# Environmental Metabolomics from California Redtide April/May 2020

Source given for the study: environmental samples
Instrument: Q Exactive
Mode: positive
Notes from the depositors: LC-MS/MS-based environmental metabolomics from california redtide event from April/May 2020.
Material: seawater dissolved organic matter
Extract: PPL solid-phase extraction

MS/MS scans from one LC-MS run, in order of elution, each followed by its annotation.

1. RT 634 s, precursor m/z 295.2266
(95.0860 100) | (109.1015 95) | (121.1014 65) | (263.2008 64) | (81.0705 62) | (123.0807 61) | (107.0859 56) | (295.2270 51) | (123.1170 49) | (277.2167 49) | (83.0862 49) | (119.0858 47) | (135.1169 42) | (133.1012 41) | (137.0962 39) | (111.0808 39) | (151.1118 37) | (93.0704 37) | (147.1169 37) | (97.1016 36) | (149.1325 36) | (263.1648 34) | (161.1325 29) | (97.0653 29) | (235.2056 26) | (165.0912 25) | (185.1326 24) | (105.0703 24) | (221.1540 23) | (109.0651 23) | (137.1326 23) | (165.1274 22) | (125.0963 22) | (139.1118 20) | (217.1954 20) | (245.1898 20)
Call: Fragment formulas: 109.1015 C8H13+, 107.0859 C8H11+, 95.0860 C7H11+, 81.0705 C6H9+. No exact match. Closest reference: FA 18:2 ([M+H-H2O]+ 263.2369), shifted by +31.9898 (+O2). That gives C18H31O3+. The scaffold is a hypothesis.

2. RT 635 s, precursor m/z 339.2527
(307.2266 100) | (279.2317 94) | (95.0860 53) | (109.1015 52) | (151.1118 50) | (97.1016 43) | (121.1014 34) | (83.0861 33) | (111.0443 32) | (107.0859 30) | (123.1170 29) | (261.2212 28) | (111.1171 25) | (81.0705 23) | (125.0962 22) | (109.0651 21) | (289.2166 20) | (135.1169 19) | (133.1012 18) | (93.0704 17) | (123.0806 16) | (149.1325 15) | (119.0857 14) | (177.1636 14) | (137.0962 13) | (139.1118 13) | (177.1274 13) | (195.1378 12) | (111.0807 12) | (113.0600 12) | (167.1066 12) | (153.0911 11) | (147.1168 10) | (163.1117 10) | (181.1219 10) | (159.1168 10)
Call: Fragment formulas: 307.2266 C19H31O3+, 279.2317 C18H31O2+. The ion is C20H35O4+.

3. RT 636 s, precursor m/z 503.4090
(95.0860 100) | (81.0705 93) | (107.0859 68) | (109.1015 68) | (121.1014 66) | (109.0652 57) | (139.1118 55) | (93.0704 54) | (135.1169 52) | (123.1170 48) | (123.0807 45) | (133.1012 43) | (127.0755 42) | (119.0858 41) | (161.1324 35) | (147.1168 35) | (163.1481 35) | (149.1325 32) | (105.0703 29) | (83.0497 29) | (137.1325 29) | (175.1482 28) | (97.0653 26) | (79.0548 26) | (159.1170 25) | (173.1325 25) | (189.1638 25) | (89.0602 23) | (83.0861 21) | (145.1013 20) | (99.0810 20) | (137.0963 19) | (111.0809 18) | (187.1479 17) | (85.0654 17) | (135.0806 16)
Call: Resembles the [M+H-H2O]+ spectrum of Panaxatriol (CC1(C)CCCC(C)(C2CCC3(C)C2C(O)CC2C4(C)CCC(O)C(C)(C)C4C(O)CC23C)O1, m/z 459.3833); the precursor differs by +C2H4O. Ion formula C32H55O4+. The formula is firmer than the structure.

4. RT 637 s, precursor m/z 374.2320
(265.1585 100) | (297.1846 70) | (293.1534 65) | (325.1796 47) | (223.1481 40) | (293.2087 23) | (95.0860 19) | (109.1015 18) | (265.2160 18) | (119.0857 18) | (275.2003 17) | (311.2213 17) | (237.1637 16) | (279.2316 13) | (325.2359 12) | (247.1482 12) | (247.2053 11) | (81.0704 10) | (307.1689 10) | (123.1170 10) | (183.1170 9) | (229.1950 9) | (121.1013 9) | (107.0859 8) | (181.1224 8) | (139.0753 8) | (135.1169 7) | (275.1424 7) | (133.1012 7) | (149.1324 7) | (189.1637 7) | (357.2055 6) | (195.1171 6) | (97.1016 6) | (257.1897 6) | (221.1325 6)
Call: Tentative composition C22H32NO4+.

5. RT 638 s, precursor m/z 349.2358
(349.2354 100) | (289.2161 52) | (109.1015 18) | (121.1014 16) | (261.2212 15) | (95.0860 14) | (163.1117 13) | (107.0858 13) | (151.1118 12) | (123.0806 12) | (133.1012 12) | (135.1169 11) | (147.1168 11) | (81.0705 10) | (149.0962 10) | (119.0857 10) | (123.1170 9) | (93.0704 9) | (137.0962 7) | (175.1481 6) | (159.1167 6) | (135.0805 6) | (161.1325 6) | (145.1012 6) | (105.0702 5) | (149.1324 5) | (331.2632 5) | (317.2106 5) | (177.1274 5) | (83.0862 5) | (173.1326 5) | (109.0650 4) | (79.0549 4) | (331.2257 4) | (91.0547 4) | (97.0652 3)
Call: No confident match or formula.

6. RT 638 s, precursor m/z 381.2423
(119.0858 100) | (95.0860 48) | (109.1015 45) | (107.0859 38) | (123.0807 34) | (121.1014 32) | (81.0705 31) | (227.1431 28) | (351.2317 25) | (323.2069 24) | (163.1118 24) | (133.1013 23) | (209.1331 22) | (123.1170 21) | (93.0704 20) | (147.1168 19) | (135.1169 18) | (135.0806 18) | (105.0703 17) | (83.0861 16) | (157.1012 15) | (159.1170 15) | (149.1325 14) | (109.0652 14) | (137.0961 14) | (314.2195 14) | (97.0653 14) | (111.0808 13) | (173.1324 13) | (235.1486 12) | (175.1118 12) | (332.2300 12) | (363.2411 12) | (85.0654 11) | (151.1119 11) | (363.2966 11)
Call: Peaks explained: 227.1431 C16H19O+, 119.0858 C9H11+, 109.1015 C8H13+, 107.0859 C8H11+, 95.0860 C7H11+, 81.0705 C6H9+. The ion is C25H33O3+.

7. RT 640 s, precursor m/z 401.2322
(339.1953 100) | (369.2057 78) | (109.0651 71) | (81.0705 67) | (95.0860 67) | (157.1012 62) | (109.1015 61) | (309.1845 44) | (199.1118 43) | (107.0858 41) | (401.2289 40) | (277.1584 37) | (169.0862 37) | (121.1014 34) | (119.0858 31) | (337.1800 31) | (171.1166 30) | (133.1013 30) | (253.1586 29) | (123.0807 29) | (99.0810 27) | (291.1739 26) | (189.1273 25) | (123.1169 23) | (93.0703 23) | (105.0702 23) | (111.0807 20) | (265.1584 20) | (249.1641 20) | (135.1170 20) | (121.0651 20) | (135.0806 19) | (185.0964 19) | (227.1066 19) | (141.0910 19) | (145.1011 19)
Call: Tentative composition C24H33O5+.

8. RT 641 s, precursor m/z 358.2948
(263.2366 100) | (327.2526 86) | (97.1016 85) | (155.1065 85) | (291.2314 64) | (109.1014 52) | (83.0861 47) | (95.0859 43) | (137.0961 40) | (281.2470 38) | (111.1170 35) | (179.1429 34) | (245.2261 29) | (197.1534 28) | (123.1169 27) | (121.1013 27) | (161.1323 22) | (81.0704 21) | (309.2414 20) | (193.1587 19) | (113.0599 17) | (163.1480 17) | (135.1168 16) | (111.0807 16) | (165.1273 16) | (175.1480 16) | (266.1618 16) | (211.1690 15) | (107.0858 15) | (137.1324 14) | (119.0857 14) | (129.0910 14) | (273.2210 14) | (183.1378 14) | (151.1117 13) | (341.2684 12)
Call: C20H40NO4+; most likely C20H36O4 as [M+NH4]+. No structure assigned.

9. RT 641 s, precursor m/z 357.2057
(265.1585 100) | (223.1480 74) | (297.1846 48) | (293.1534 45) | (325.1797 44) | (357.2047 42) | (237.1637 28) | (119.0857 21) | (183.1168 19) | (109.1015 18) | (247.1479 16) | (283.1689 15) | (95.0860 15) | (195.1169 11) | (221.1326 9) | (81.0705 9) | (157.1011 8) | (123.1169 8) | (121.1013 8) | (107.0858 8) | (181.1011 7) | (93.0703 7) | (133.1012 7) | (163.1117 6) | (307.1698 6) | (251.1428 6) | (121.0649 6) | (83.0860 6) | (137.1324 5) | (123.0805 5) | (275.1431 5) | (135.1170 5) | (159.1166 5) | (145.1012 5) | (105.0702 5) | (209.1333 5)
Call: The ion is C22H29O4+.

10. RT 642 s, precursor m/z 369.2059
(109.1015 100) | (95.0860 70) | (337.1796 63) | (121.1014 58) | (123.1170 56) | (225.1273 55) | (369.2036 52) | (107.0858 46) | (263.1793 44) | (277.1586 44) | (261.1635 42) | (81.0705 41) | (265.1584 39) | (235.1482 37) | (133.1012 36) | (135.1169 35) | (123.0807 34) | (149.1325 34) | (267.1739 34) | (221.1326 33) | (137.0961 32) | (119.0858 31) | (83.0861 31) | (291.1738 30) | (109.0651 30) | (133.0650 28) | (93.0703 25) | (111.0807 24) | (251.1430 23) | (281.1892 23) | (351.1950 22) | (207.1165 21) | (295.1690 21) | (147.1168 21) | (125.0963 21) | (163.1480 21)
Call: Not annotated.

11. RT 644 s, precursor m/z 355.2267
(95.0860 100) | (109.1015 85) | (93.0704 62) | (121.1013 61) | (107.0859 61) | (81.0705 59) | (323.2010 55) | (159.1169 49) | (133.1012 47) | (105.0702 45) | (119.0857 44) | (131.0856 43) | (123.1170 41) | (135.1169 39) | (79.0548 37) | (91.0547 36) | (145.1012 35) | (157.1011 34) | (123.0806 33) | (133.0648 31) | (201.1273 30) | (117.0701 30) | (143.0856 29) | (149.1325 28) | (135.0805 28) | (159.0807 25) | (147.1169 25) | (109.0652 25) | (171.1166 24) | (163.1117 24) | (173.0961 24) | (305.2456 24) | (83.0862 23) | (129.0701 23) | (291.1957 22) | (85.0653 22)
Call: The ion is C23H31O3+.

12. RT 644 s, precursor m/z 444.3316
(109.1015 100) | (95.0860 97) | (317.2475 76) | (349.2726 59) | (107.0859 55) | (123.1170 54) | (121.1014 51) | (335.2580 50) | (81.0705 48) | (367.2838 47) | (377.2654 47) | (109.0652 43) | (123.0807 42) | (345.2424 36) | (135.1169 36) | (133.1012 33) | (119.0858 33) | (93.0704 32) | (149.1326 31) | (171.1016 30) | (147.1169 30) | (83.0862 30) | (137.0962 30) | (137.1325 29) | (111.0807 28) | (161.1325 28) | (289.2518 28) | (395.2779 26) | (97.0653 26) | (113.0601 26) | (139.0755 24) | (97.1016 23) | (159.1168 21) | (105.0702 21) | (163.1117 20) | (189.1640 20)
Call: Fragment formulas: 317.2475 C21H33O2+, 109.1015 C8H13+, 95.0860 C7H11+. C24H46NO6+; most likely C24H42O6 as [M+NH4]+. No structure assigned.

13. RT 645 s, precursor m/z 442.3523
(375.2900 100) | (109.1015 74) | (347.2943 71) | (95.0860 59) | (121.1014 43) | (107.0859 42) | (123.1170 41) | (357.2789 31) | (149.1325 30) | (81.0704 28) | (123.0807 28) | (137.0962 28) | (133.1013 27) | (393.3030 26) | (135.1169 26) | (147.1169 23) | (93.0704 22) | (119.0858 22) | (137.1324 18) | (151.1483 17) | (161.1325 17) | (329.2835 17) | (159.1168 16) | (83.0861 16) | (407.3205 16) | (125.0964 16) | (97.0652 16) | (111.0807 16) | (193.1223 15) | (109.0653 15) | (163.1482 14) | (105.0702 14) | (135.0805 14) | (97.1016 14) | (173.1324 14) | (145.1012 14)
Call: The ion is C25H48NO5+. Class: Prenol lipids.

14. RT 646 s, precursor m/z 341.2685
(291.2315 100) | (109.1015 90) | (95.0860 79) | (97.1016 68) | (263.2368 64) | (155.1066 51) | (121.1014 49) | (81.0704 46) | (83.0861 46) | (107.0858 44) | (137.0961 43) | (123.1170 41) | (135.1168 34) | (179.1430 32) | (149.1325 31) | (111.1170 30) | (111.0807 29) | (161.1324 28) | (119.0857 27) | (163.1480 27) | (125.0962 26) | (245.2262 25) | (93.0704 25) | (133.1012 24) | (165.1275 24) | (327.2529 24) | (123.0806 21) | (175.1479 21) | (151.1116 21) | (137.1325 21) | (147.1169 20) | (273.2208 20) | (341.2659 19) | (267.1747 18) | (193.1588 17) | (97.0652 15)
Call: Level 3: related to FA 18:2 ethyl ester, with +O2 (+31.9898 Da). So [M+H]+ of C20H36O4. The formula is firmer than the structure.

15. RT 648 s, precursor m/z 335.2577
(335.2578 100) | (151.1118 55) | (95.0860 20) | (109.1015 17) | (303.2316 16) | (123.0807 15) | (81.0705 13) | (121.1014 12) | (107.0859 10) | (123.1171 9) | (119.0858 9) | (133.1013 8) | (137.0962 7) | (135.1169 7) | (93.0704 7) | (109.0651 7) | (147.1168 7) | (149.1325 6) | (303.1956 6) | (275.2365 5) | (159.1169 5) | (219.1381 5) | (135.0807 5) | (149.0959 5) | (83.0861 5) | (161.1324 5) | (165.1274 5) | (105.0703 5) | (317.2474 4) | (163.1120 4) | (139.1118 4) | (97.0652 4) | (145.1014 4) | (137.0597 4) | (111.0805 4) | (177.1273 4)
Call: The ion is C21H35O3+. Possibly an in-source product of 12.

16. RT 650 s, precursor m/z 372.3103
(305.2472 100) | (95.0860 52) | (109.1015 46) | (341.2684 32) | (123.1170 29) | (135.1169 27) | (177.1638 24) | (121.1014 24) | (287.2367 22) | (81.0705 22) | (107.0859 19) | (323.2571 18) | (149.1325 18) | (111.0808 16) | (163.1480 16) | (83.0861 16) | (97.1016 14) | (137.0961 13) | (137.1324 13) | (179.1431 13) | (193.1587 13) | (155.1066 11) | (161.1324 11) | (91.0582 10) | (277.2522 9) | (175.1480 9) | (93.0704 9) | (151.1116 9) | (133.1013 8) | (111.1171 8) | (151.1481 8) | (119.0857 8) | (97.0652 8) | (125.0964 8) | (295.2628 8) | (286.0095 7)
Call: The ion is C21H42NO4+.

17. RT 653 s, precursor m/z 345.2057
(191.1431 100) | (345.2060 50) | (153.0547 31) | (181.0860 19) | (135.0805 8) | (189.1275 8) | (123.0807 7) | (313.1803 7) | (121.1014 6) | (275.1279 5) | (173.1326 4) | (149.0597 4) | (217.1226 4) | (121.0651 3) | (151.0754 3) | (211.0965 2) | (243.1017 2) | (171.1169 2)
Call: The ion is C21H29O4+.

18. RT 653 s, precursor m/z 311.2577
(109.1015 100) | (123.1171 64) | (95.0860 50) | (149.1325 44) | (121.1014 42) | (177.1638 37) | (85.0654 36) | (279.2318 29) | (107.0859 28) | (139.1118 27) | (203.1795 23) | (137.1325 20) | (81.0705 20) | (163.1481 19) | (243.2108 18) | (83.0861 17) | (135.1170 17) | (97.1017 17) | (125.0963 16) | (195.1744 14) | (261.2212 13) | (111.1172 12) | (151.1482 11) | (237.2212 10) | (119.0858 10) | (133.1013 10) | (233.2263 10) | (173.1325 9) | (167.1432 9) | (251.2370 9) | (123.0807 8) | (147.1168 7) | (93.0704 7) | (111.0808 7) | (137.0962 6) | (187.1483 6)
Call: Assigned ions: 177.1638 C13H21+, 149.1325 C11H17+, 123.1171 C9H15+, 109.1015 C8H13+, 95.0860 C7H11+, 85.0654 C5H9O+. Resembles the [M+H]+ spectrum of FA 18:2;O (m/z 297.2424); the precursor differs by +CH2. Likely C19H34O3, observed as [M+H]+. The formula is firmer than the structure.
